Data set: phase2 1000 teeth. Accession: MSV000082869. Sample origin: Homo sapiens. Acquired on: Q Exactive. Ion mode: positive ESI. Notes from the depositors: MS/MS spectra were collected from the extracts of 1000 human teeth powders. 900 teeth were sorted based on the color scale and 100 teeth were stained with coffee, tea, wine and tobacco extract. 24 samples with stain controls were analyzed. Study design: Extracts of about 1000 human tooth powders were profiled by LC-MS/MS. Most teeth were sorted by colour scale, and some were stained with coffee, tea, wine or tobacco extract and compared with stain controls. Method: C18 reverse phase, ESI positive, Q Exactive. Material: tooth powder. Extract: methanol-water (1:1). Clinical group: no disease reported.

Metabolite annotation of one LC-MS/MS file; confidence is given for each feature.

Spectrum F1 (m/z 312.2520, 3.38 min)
294.2419	100	C18H32NO2+
312.2526	51	C18H34NO3+ (precursor)
100.1119	27	C6H14N+
186.1484	27	C10H20NO2+
277.2153	19	C18H29O2+
168.1380	19	C10H18NO+
95.0854	18	C7H11+
81.0699	17	C6H9+
276.2319	16	C18H30NO+
86.0964	14	C5H12N+
93.0698	13	C7H9+
198.1484	12	C11H20NO2+
88.0756	12	C4H10NO+
238.1518	10
-> Ion formula C18H34NO3+; adduct and structure open. Estimated probability 0.99.

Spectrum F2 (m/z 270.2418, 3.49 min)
270.2420	100	C16H32NO2+ (precursor)
252.2316	45	C16H30NO+
83.0855	18	C6H11+
95.0853	17	C7H11+
81.0699	16	C6H9+
144.1017	16	C7H14NO2+
142.1586	16	C9H20N+
97.1010	14	C7H13+
126.0911	11	C7H12NO+
253.1426	11
109.1010	10	C8H13+
163.0751	7
217.1947	6	C16H25+
135.1164	5	C10H15+
-> Ion formula C16H32NO2+; adduct and structure open. Estimated probability 0.97.

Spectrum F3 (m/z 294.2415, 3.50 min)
294.2418	100	C18H32NO2+ (precursor)
95.0854	18	C7H11+
81.0699	17	C6H9+
276.2311	9
109.1010	6	C8H13+
93.0697	6	C7H9+
140.0373	6
121.1009	6
107.0853	5	C8H11+
79.0542	3	C6H7+
135.1167	3	C10H15+
277.2151	3
187.1475	2
119.0851	2	C9H11+
-> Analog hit: FA 17:2;O | [M+H-H2O]+ | delta +29.0265 | +CH3N. (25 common, 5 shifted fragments) Ion formula C18H32NO2+. Treat the relationship as a lead only.

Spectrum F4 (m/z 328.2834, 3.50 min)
311.2570	100	C19H35O3+
81.0699	57	C6H9+
279.2310	51	C18H31O2+
95.0853	48	C7H11+
296.2574	31	C18H34NO2+
109.1010	28	C8H13+
123.1165	21
121.1009	12
93.0697	11	C7H9+
149.1324	10	C11H17+
135.1165	10	C10H15+
227.1639	10	C13H23O3+
85.0647	10	C5H9O+
137.1322	10	C10H17+
-> Ion formula C19H38NO3+; adduct and structure open. Estimated probability 1.00.

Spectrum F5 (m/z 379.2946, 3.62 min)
361.2844	100	C22H37N2O2+
344.2579	43	C22H34NO2+
379.2948	39	C22H39N2O3+ (precursor)
245.1895	12	C17H25O+
273.1842	12
290.2104	10	C18H28NO2+
147.0802	9	C10H11O+
81.0699	9	C6H9+
175.0751	9	C11H11O2+
163.0751	8	C10H11O2+
255.1741	6
151.0752	6	C9H11O2+
227.1792	5
175.1111	4	C12H15O+
-> C22H39N2O3+; most likely C22H38N2O3 as [M+H]+. No structure assigned. Estimated probability 0.91.

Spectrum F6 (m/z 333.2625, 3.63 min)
279.2310	100	C18H31O2+
81.0699	50	C6H9+
95.0854	47	C7H11+
113.0958	24	C7H13O+
109.1010	20	C8H13+
85.1011	19	C6H13+
149.1323	18	C11H17+
133.1008	16	C10H13+
261.2206	16	C18H29O+
123.1166	16
137.1321	16	C10H17+
121.1008	12
243.2101	12	C18H27+
135.1166	10	C10H15+
-> C18H37O5+; most likely C18H36O5 as [M+H]+. No structure assigned. Likely class: Fatty Acyls. Estimated probability 0.96.
Candidates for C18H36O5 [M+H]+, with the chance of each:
CCCCCC(O)C(O)CC(O)CCCCCCCCC(=O)O (in silico): 5%
9,10,13-trihydroxystearic acid, CCCCCC(O)CCC(O)C(O)CCCCCCCC(=O)O: 4%
9,12,13-trihydroxyoctadecanoic acid, CCCCCC(O)C(O)CCC(O)CCCCCCCC(=O)O (in silico): 3%
other: 88%

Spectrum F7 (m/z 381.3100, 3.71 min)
363.3000	100	C22H39N2O2+
381.3107	90	C22H41N2O3+ (precursor)
85.0760	11	C4H9N2+
300.2057	5
-> Ion formula C22H41N2O3+; adduct and structure open. Estimated probability 0.99.
Candidates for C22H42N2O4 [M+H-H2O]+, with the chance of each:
18-[(4-amino-4-oxobutyl)amino]-18-oxooctadecanoic acid, NC(=O)CCCNC(=O)CCCCCCCCCCCCCCCCC(=O)O: 5%
NC(C=O)CCNC(=O)CCCCCCCCCCCCCCCCC(=O)O (in silico): 3%
CC(NC(=O)CCCCCCCCCCCCCCCCC(=O)O)C(=O)CN: 3%
other: 89%

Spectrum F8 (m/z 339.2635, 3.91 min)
296.2575	100	C18H34NO2+
278.2472	36	C18H32NO+
339.2641	34	C19H35N2O3+ (precursor)
304.2262	27	C19H30NO2+
95.0854	14	C7H11+
81.0699	14	C6H9+
321.2532	10	C19H33N2O2+
109.1010	9	C8H13+
261.2204	9	C18H29O+
279.2307	9	C18H31O2+
123.1166	8
126.1275	7	C8H16N+
-> C19H35N2O3+; most likely C19H34N2O3 as [M+H]+. No structure assigned. Estimated probability 0.82.
Candidates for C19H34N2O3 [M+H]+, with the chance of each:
9-(carbamoylamino)octadeca-10,12-dienoic acid, CCCCCC=CC=CC(CCCCCCCC(=O)O)NC(N)=O: 28%
NC(=O)NCCCCCC=CCC=CCCCCCCCC(=O)O (in silico): 11%
other: 61%

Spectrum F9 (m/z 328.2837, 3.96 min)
296.2574	100	C18H34NO2+
310.2730	62	C19H36NO2+
278.2470	30	C18H32NO+
81.0698	6	C6H9+
95.0854	6	C7H11+
126.1275	4	C8H16N+
-> Ion formula C19H38NO3+; adduct and structure open. Estimated probability 1.00.
Candidates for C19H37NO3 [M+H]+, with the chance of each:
methyl 12-(5-hydroxy-6-methylpiperidin-2-yl)dodecanoate, COC(=O)CCCCCCCCCCCC1CCC(O)C(C)N1: 8%
CCCCCCC(O)CC1NC1CCCCCCCC(=O)OC: 3%
other: 89%

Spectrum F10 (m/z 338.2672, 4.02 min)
296.2575	100	C18H34NO2+
261.2207	36	C18H29O+
278.2471	34	C18H32NO+
338.2717	32	C20H36NO3+ (precursor)
320.2578	13	C20H34NO2+
95.0854	11	C7H11+
81.0699	11	C6H9+
279.2310	9	C18H31O2+
109.1010	6	C8H13+
123.1165	5
-> Ion formula C20H36NO3+; adduct and structure open. Estimated probability 0.99.
Candidates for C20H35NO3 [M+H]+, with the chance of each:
2-acetamidooctadeca-9,12-dienoic acid, CCCCCC=CCC=CCCCCCCC(NC(C)=O)C(=O)O: 25%
[(2S,3R,11E)-2-acetamidohexadeca-11,15-dien-3-yl] acetate, C=CCCC=CCCCCCCCC(OC(C)=O)C(C)NC(C)=O: 12%
CC(=O)NCCCCCC=CCC=CCCCCCCCC(=O)O (in silico): 3%
other: 60%

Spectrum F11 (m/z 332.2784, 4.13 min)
279.2311	100	C18H31O2+
95.0853	26	C7H11+
81.0699	24	C6H9+
109.1010	15	C8H13+
99.0802	15	C6H11O+
147.1165	12	C11H15+
121.1009	11
261.2206	11	C18H29O+
123.1165	10
93.0697	7	C7H9+
139.1114	6	C9H15O+
243.2101	6	C18H27+
107.0853	6	C8H11+
135.1165	5	C10H15+
-> C18H38NO4+; most likely C18H34O4 as [M+NH4]+. No structure assigned. Estimated probability 0.94.

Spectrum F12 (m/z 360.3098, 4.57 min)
279.2308	100	C18H31O2+
297.2414	97	C18H33O3+
261.2208	23	C18H29O+
95.0854	19	C7H11+
81.0698	18	C6H9+
109.1011	13	C8H13+
293.2102	9
147.1167	9	C11H15+
123.1167	9
107.0851	9	C8H11+
121.1007	8
99.0802	8	C6H11O+
243.2107	8	C18H27+
173.1322	7	C13H17+
-> C20H42NO4+; most likely C20H38O4 as [M+NH4]+. No structure assigned. Likely class: Fatty Acyls. Estimated probability 0.88.

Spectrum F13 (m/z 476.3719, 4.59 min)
296.2571	100	C18H34NO2+
163.1113	45	C11H15O+
278.2468	13	C18H32NO+
476.3722	12	C29H50NO4+ (precursor)
314.2675	10	C18H36NO3+
458.3617	5	C29H48NO3+
-> Ion formula C29H50NO4+; adduct and structure open. Estimated probability 0.93.

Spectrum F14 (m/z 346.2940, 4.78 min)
279.2307	100	C18H31O2+
311.2566	61	C19H35O3+
95.0852	44	C7H11+
81.0698	38	C6H9+
109.1009	28	C8H13+
123.1164	17
99.0801	14	C6H11O+
261.2204	11	C18H29O+
121.1008	11
147.1163	11	C11H15+
93.0696	9	C7H9+
83.0854	8	C6H11+
107.0852	8	C8H11+
137.1320	8	C10H17+
-> C19H40NO4+; most likely C19H36O4 as [M+NH4]+. No structure assigned. Estimated probability 0.97.

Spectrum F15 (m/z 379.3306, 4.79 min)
379.3308	100	C23H43N2O2+ (precursor)
294.2415	60	C18H32NO2+
276.2311	20	C18H30NO+
138.1273	11	C9H16N+
296.2572	10	C18H34NO2+
86.0962	8	C5H12N+
150.1273	7	C10H16N+
95.0852	6	C7H11+
81.0698	6	C6H9+
224.1640	5	C13H22NO2+
362.3048	5	C23H40NO2+
93.0697	4	C7H9+
206.1533	4	C13H20NO+
94.0649	4	C6H8N+
-> C23H43N2O2+; most likely C23H42N2O2 as [M+H]+. No structure assigned. Estimated probability 0.70.

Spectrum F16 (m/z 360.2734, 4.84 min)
293.2101	100	C18H29O3+
325.2364	40	C19H33O4+
275.1996	17	C18H27O2+
247.2050	10	C17H27O+
203.1271	9	C10H19O4+
139.1114	8	C9H15O+
151.1114	8	C10H15O+
121.1008	7
265.2155	7	C17H29O2+
99.0802	6	C6H11O+
81.0698	5	C6H9+
237.1480	5
95.0853	5	C7H11+
177.1270	4	C12H17O+
-> C19H38NO5+; most likely C19H34O5 as [M+NH4]+. No structure assigned. Estimated probability 0.97.

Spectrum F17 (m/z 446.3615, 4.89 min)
296.2572	100	C18H34NO2+
278.2468	20	C18H32NO+
163.1113	13	C11H15O+
147.0800	4	C10H11O+
126.1273	4	C8H16N+
133.0644	4	C9H9O+
81.0699	4	C6H9+
-> Best ion formula, uncertain: C28H48NO3+. Estimated probability 0.90.

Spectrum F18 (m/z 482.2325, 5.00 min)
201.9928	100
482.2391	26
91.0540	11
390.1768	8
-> Not annotated.

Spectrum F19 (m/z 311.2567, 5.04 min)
81.0698	100	C6H9+
95.0853	98	C7H11+
109.1009	60	C8H13+
311.2568	56	C19H35O3+ (precursor)
279.2308	40	C18H31O2+
141.1269	30	C9H17O+
85.0647	28	C5H9O+
121.1008	27
123.1164	27
93.0696	26	C7H9+
135.1164	25	C10H15+
107.0852	22	C8H11+
149.1321	22	C11H17+
99.0801	19	C6H11O+
-> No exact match. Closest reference: FA 18:3 methyl ester ([M+H]+ 293.2475), shifted by +18.0106 (+H2O). 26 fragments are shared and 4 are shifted. Ion formula C19H35O3+. Suggests water added: a hydrated form, or a less dehydrated ion of the same compound. Treat the relationship as a lead only.

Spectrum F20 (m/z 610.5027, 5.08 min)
610.5026	100	C36H68NO6+ (precursor)
574.4816	86	C36H64NO4+
592.4920	72	C36H66NO5+
296.2572	56	C18H34NO2+
95.0853	23	C7H11+
81.0698	22	C6H9+
278.2469	16	C18H32NO+
109.1009	13	C8H13+
294.2415	12	C18H32NO2+
312.2522	10	C18H34NO3+
83.0855	9	C6H11+
97.1009	8	C7H13+
121.1008	7
93.0696	6	C7H9+
-> Ion formula C36H68NO6+; adduct and structure open. Estimated probability 0.99.
